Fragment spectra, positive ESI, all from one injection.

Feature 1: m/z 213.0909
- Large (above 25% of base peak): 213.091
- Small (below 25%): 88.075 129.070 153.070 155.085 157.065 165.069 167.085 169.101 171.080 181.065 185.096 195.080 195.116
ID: Ion formula C14H13O2+; adduct and structure open. RT = 4.6 min

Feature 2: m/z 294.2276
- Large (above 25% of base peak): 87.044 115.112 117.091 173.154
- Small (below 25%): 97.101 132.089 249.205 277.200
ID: C14H32NO5+; most likely C14H28O5 as [M+NH4]+. No structure assigned. RT = 4.9 min.
Ranked candidates for C14H28O5 [M+NH4]+: 2-[2-(2-butoxypropoxy)propoxy]propyl formate, CCCCOC(C)COC(C)COC(C)COC=O 0.09; CCCCOCC(C)OCC(C)OCC(C)OC=O (in silico) 0.07; CCCCOCCCOCCCOCCCOC=O (in silico) 0.03; 2-[2-(2-butan-2-yloxypropoxy)propoxy]propyl formate, CCC(C)OC(C)COC(C)COC(C)COC=O 0.03; none of these 0.78

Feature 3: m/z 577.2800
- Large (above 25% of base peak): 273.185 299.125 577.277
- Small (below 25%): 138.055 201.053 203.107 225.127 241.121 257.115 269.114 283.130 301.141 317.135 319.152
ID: No confident match or formula. RT = 4.8 min

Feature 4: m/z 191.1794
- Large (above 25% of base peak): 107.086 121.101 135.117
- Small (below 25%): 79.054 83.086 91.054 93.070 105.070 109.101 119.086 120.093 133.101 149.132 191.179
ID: Ion formula C14H23+; adduct and structure open. Possibly formed in the source. RT = 4.8 min

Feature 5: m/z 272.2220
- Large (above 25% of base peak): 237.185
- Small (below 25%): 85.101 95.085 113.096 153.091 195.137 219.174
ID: C15H30NO3+; most likely C15H26O3 as [M+NH4]+. No structure assigned. RT = 4.8 min

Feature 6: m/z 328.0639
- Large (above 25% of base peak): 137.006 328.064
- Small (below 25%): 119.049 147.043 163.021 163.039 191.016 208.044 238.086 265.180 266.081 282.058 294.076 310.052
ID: C17H14NO4S+; most likely C17H13NO4S as [M+H]+. No structure assigned. RT = 4.9 min.
Ranked candidates for C17H13NO4S [M+H]+: O=C(O)Cc1sc(-c2ccc(O)cc2)nc1-c1ccc(O)cc1 (in silico) 0.12; 2-(2,5-dioxo-1-phenylpyrrolidin-3-yl)sulfanylbenzoic acid, O=C(O)c1ccccc1SC1CC(=O)N(c2ccccc2)C1=O 0.10; none of these 0.78

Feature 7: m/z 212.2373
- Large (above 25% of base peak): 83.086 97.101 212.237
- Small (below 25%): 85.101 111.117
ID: Ion formula C14H30N+; adduct and structure open. RT = 4.7 min

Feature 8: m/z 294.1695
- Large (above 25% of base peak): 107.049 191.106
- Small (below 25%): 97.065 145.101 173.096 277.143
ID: Ion formula C16H24NO4+; adduct and structure open. RT = 4.6 min

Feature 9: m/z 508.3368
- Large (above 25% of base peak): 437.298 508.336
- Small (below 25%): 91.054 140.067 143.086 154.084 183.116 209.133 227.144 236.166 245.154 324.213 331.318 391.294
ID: C25H47N3NaO6+; most likely C25H47N3O6 as [M+Na]+. No structure assigned. RT = 4.7 min

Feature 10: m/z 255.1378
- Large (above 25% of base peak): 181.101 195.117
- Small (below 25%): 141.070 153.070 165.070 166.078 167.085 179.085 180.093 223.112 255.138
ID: Ion formula C17H19O2+; adduct and structure open. RT = 4.6 min

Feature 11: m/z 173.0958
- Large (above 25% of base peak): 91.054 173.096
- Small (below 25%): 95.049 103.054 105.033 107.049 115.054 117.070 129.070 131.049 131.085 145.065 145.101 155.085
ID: Ion formula C12H13O+; adduct and structure open. RT = 4.6 min

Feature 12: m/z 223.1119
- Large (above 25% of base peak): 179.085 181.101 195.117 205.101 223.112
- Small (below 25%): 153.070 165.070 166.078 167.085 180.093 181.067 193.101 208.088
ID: Ion formula C16H15O+; adduct and structure open. RT = 4.7 min

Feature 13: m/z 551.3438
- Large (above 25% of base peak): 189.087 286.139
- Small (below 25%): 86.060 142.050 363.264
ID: C28H47N4O7+; most likely C28H46N4O7 as [M+H]+. No structure assigned. Class: Carboxylic acids and derivatives. RT = 4.6 min

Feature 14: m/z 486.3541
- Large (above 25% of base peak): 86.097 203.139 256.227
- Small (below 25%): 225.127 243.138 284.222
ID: C25H48N3O6+; most likely C25H47N3O6 as [M+H]+. No structure assigned. RT = 4.7 min

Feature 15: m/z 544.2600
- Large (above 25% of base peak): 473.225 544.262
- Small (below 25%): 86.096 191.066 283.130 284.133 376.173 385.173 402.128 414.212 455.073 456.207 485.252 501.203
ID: No annotation. RT = 4.6 min

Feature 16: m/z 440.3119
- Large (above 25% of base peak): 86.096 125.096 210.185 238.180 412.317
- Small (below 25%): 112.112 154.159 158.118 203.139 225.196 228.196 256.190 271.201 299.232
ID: Ion formula C23H42N3O5+; adduct and structure open. Class: Peptidomimetics. RT = 4.7 min

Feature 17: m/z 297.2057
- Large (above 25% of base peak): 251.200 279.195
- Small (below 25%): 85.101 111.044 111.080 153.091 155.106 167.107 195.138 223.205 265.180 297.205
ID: C17H29O4+; most likely C17H28O4 as [M+H]+. No structure assigned. RT = 4.7 min

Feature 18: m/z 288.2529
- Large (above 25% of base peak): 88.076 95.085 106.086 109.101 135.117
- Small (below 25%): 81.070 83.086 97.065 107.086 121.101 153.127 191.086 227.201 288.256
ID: Ion formula C16H34NO3+; adduct and structure open. RT = 4.8 min.
Ranked candidates for C16H33NO3 [M+H]+: Lauryl diethanolamide, CCCCCCCCCCCC(=O)N(CCO)CCO 0.12; N-(1,3-dihydroxy-2-methylpropan-2-yl)dodecanamide, CCCCCCCCCCCC(=O)NC(C)(CO)CO 0.03; none of these 0.85

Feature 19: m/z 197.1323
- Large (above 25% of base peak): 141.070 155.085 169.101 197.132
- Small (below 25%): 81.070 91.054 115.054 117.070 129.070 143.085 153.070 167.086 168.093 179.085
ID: Ion formula C15H17+; adduct and structure open. RT = 4.6 min

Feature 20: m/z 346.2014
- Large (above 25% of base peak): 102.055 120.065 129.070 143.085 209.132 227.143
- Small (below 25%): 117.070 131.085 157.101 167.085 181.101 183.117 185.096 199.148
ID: Ion formula C20H28NO4+; adduct and structure open. RT = 4.6 min

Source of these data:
Organism or sample type: Pseudomonas
Mass spectrometer: Q Exactive
Sample metadata: fraction: 9
Data set: Fractions Pseudomonas
